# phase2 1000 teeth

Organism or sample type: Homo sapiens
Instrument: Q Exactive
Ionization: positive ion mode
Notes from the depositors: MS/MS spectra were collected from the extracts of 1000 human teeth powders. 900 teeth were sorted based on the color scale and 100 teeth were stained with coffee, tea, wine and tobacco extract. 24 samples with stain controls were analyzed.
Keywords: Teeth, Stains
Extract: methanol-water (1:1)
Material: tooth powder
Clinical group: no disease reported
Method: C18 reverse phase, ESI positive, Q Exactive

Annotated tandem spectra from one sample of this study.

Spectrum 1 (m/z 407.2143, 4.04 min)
(407.214 1.00) (C19H32N2NaO6+ precursor)
(321.178 0.45) (C15H26N2NaO4+)
(113.059 0.15) (C6H9O2+)
(363.225 0.05) (C18H32N2NaO4+)
(319.199 0.05) (C16H28N2NaO3+)
(155.106 0.03) (C9H15O2+)
(156.110 0.02)
(299.195 0.02)
(277.152 0.01)
-> Ion C19H32N2NaO6+, likely [M+Na]+ of C19H32N2O6; structure open.
Possible structures for C19H32N2O6 [M+Na]+ (probability): C=C(C)C(=O)OCCOC(=O)NC1CC(C)(C)CC(C)(CNC(=O)OC)C1, p=19%; C=C(C)C(=O)OCCOC(=O)NCC1(C)CC(NC(=O)OC)CC(C)(C)C1 (in silico), p=12%; something else, p=69%

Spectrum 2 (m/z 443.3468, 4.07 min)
(443.347 1.00) (C24H47N2O5+ precursor)
(113.059 0.33) (C6H9O2+)
(142.159 0.28) (C9H20N+)
(313.284 0.19) (C18H37N2O2+)
(100.112 0.16) (C6H14N+)
(383.290 0.14) (C21H39N2O4+)
(212.164 0.07) (C12H22NO2+)
(271.237 0.07) (C15H31N2O2+)
(171.101 0.06) (C9H15O3+)
(129.054 0.03) (C6H9O3+)
(253.227 0.03) (C15H29N2O+)
(146.154 0.03) (C8H20NO+)
(425.337 0.03) (C24H45N2O4+)
(153.091 0.02) (C9H13O2+)
(168.138 0.02) (C10H18NO+)
(86.096 0.02) (C5H12N+)
(88.039 0.01) (C3H6NO2+)
(273.179 0.01)
(357.311 0.01) (C20H41N2O3+)
(425.265 0.01)
(131.070 0.01)
(85.065 0.01)
(215.128 0.01)
(255.170 0.01)
(229.191 0.01)
(140.143 0.01)
(125.096 0.01)
(381.276 0.01)
-> The ion is C24H47N2O5+.

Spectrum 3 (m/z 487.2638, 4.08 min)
(113.059 1.00) (C6H9O2+)
(129.054 0.40) (C6H9O3+)
(255.170 0.23) (C13H23N2O3+)
(211.096 0.20) (C11H15O4+)
(487.264 0.04) (C23H39N2O9+ precursor)
(88.039 0.04) (C3H6NO2+)
(385.233 0.04)
(85.028 0.04)
(259.164 0.03)
(143.118 0.03)
(187.096 0.03)
(97.065 0.03)
(401.227 0.03)
(143.070 0.03)
(339.191 0.02)
-> Ion C23H39N2O9+, likely [M+H]+ of C23H38N2O9; structure open.

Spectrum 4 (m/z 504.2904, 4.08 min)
(113.059 1.00) (C6H9O2+)
(129.054 0.40) (C6H9O3+)
(255.170 0.19) (C13H23N2O3+)
(211.096 0.07) (C11H15O4+)
(487.264 0.06) (C23H39N2O9+)
(385.233 0.05) (C19H33N2O6+)
(339.191 0.03)
(88.039 0.03)
(85.028 0.03)
(357.201 0.02)
(187.096 0.02)
-> The ion is C23H42N3O9+.

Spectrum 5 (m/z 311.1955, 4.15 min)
(113.060 1.00) (C6H9O2+)
(209.117 0.20) (C12H17O3+)
(237.112 0.15) (C13H17O4+)
(225.159 0.06) (C12H21N2O2+)
(197.117 0.03)
(255.122 0.03)
(225.112 0.02)
(131.070 0.02)
-> Ion formula probably C16H27N2O4+.

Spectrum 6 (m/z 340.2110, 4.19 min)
(113.060 1.00) (C6H9O2+)
(210.149 0.47) (C12H20NO2+)
(219.174 0.14) (C15H23O+)
(340.212 0.08) (C18H30NO5+ precursor)
(166.122 0.08) (C10H16NO+)
(140.143 0.06) (C9H18N+)
(296.221 0.06) (C17H30NO3+)
(110.060 0.05) (C6H8NO+)
(96.044 0.04)
(88.039 0.03)
(157.086 0.02)
(97.101 0.02)
-> The ion is C18H30NO5+.

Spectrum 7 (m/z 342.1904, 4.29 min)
(211.096 1.00) (C11H15O4+)
(325.164 0.62) (C17H25O6+)
(146.060 0.58)
(153.055 0.50) (C8H9O3+)
(113.060 0.41) (C6H9O2+)
(239.091 0.39) (C12H15O5+)
(165.091 0.36) (C10H13O2+)
(282.123 0.35)
(193.086 0.34) (C11H13O3+)
(155.106 0.32) (C9H15O2+)
(114.063 0.20)
(257.102 0.19) (C12H17O6+)
(109.065 0.14) (C7H9O+)
(226.097 0.14)
(175.075 0.14) (C11H11O2+)
(200.164 0.12) (C11H22NO2+)
(159.065 0.11) (C7H11O4+)
(221.081 0.11)
(178.032 0.09)
(151.076 0.08) (C9H11O2+)
(135.044 0.08) (C8H7O2+)
(292.106 0.08)
(307.154 0.07) (C17H23O5+)
(225.090 0.07) (C15H13O2+)
(210.150 0.06)
(121.064 0.05) (C8H9O+)
(127.075 0.04) (C7H11O2+)
(119.085 0.04)
(149.096 0.04)
(279.160 0.03)
(120.055 0.03)
(107.049 0.03)
(252.194 0.03)
(115.065 0.03)
(264.113 0.03)
(155.034 0.03)
-> The ion is C17H28NO6+.

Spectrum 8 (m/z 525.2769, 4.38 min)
(525.277 1.00) (C24H42N2NaO9+ precursor)
(407.215 0.67) (C19H32N2NaO6+)
(321.178 0.34) (C15H26N2NaO4+)
(113.059 0.23) (C6H9O2+)
(439.241 0.11) (C20H36N2NaO7+)
(319.199 0.06) (C16H28N2NaO3+)
(381.199 0.05) (C17H30N2NaO6+)
(251.173 0.04) (C12H24N2NaO2+)
(255.170 0.04) (C13H23N2O3+)
(277.152 0.03) (C13H22N2NaO3+)
(212.164 0.03) (C12H22NO2+)
(363.225 0.03) (C18H32N2NaO4+)
(337.209 0.02)
(88.039 0.02)
(385.232 0.02)
(339.189 0.01)
-> Ion C24H42N2NaO9+, likely [M+Na]+ of C24H42N2O9; structure open.

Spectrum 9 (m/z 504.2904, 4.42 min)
(113.059 1.00) (C6H9O2+)
(129.054 0.17) (C6H9O3+)
(255.170 0.12) (C13H23N2O3+)
-> Ion C23H42N3O9+, likely [M+NH4]+ of C23H38N2O9; structure open.

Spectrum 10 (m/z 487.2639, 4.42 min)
(113.059 1.00) (C6H9O2+)
(129.054 0.17) (C6H9O3+)
(255.170 0.12) (C13H23N2O3+)
(88.039 0.02)
-> The ion is C23H39N2O9+.

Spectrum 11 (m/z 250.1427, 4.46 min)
(250.143 1.00) (C14H20NO3+ precursor)
(136.076 0.36) (C8H10NO+)
(180.065 0.23) (C9H10NO3+)
(162.055 0.03) (C9H8NO2+)
(95.049 0.01)
(90.976 0.01)
(144.062 0.01)
(170.053 0.01)
(173.149 0.01)
-> The ion is C14H20NO3+.

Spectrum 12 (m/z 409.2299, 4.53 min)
(409.230 1.00) (C19H34N2NaO6+ precursor)
(323.193 0.33) (C15H28N2NaO4+)
(113.059 0.18) (C6H9O2+)
(365.241 0.05) (C18H34N2NaO4+)
(321.214 0.04) (C16H30N2NaO3+)
(301.211 0.02) (C15H29N2O4+)
(255.170 0.01) (C13H23N2O3+)
(88.039 0.01)
-> Ion C19H34N2NaO6+, likely [M+Na]+ of C19H34N2O6; structure open.

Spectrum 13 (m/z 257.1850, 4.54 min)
(168.138 1.00) (C10H18NO+)
(257.186 0.27) (C13H25N2O3+ precursor)
(102.055 0.14) (C4H8NO2+)
(112.076 0.13) (C6H10NO+)
(211.144 0.09) (C11H19N2O2+)
(185.164 0.08) (C10H21N2O+)
(183.149 0.08) (C10H19N2O+)
(112.112 0.07) (C7H14N+)
(120.987 0.07)
(98.096 0.06) (C6H12N+)
(90.055 0.06) (C3H8NO2+)
(151.111 0.06) (C10H15O+)
(126.091 0.06) (C7H12NO+)
(123.116 0.06) (C9H15+)
(83.086 0.06) (C6H11+)
(140.144 0.05) (C9H18N+)
(126.127 0.04) (C8H16N+)
(229.155 0.03)
(125.096 0.02)
(95.086 0.02)
-> Ion C13H25N2O3+, likely [M+H]+ of C13H24N2O3; structure open.

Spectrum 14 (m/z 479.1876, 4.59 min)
(479.187 1.00) (C22H32NaO10+ precursor)
(337.125 0.28) (C15H22NaO7+)
(143.070 0.21) (C7H11O3+)
(393.199 0.04)
(113.059 0.03) (C6H9O2+)
(211.096 0.03) (C11H15O4+)
(87.044 0.02) (C4H7O2+)
(307.162 0.02)
(251.088 0.02) (C11H16NaO5+)
(393.151 0.01)
(305.182 0.01)
(229.107 0.01)
-> Ion C22H32NaO10+, likely [M+Na]+ of C22H32O10; structure open.
Possible structures for C22H32O10 [M+Na]+ (probability): C=C(C)C(=O)OCC(O)COC(=O)C1CCCCC1C(=O)OCC(O)COC(=O)C(=C)C, p=8%; C=C(C)C(=O)OCC(O)COC(=O)C1CCC(C(=O)OCC(O)COC(=O)C(=C)C)CC1, p=4%; C=C(C)C(=O)OCC(O)COC(=O)C(=C)CC(C)(C)C(=O)OCC(O)COC(=O)C(=C)C, p=3%; something else, p=85%

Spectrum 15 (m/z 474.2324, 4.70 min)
(143.070 1.00) (C7H11O3+)
(211.096 0.83) (C11H15O4+)
(439.195 0.12) (C22H31O9+)
(87.044 0.10) (C4H7O2+)
(371.169 0.08) (C18H27O8+)
(229.107 0.07) (C11H17O5+)
(155.106 0.06) (C9H15O2+)
(113.059 0.04) (C6H9O2+)
(185.117 0.04)
(133.101 0.03)
-> Ion C22H36NO10+, likely [M+NH4]+ of C22H32O10; structure open.
Possible structures for C22H32O10 [M+NH4]+ (probability): C=C(C)C(=O)OCC(O)COC(=O)C1CCCCC1C(=O)OCC(O)COC(=O)C(=C)C, p=17%; C=C(C)C(=O)OCC(O)COC(=O)C1CCC(C(=O)OCC(O)COC(=O)C(=C)C)CC1, p=12%; C=C(C)C(=O)OCC(O)COC(=O)C(=C)CC(C)(C)C(=O)OCC(O)COC(=O)C(=C)C, p=9%; something else, p=62%

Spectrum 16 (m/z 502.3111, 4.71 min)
(255.170 1.00) (C13H23N2O3+)
(485.285 0.80) (C24H41N2O8+)
(317.206 0.50) (C15H29N2O5+)
(229.191 0.23) (C12H25N2O2+)
(212.164 0.23) (C12H22NO2+)
(113.060 0.20) (C6H9O2+)
(273.180 0.18) (C13H25N2O4+)
(213.112 0.18) (C11H17O4+)
(123.080 0.16) (C8H11O+)
(88.039 0.15) (C3H6NO2+)
(142.159 0.09) (C9H20N+)
(151.075 0.09) (C9H11O2+)
(195.101 0.07) (C11H15O3+)
(95.085 0.05) (C7H11+)
(169.086 0.05) (C9H13O3+)
(167.106 0.04) (C10H15O2+)
(168.138 0.03)
(185.117 0.03)
(107.070 0.02)
(143.070 0.02)
(114.063 0.02)
-> The ion is C24H44N3O8+.

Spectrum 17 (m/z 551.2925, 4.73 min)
(551.293 1.00) (C26H44N2NaO9+ precursor)
(407.215 0.27) (C19H32N2NaO6+)
(321.178 0.14) (C15H26N2NaO4+)
(113.059 0.08) (C6H9O2+)
(465.256 0.06) (C22H38N2NaO7+)
(171.101 0.04) (C9H15O3+)
(493.249 0.03) (C23H38N2NaO8+)
(495.231 0.03) (C22H36N2NaO9+)
(319.199 0.02) (C16H28N2NaO3+)
(363.224 0.02) (C18H32N2NaO4+)
(212.164 0.02) (C12H22NO2+)
(88.039 0.02) (C3H6NO2+)
(277.152 0.02) (C13H22N2NaO3+)
(255.169 0.01) (C13H23N2O3+)
(381.197 0.01)
(383.216 0.01)
(297.129 0.01)
(259.166 0.01)
(251.174 0.01)
(409.191 0.01)
-> Ion C26H44N2NaO9+, likely [M+Na]+ of C26H44N2O9; structure open.

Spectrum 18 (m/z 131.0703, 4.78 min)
(113.059 1.00) (C6H9O2+)
(87.044 0.79) (C4H7O2+)
(87.004 0.24)
(113.964 0.11)
(88.004 0.02)
-> Ion C6H11O3+, likely [M+H]+ of C6H10O3; structure open.
Possible structures for C6H10O3 [M+H]+ (probability): (Hydroxyethyl)methacrylate, C=C(C)C(=O)OCCO, p=18%; something else, p=82%
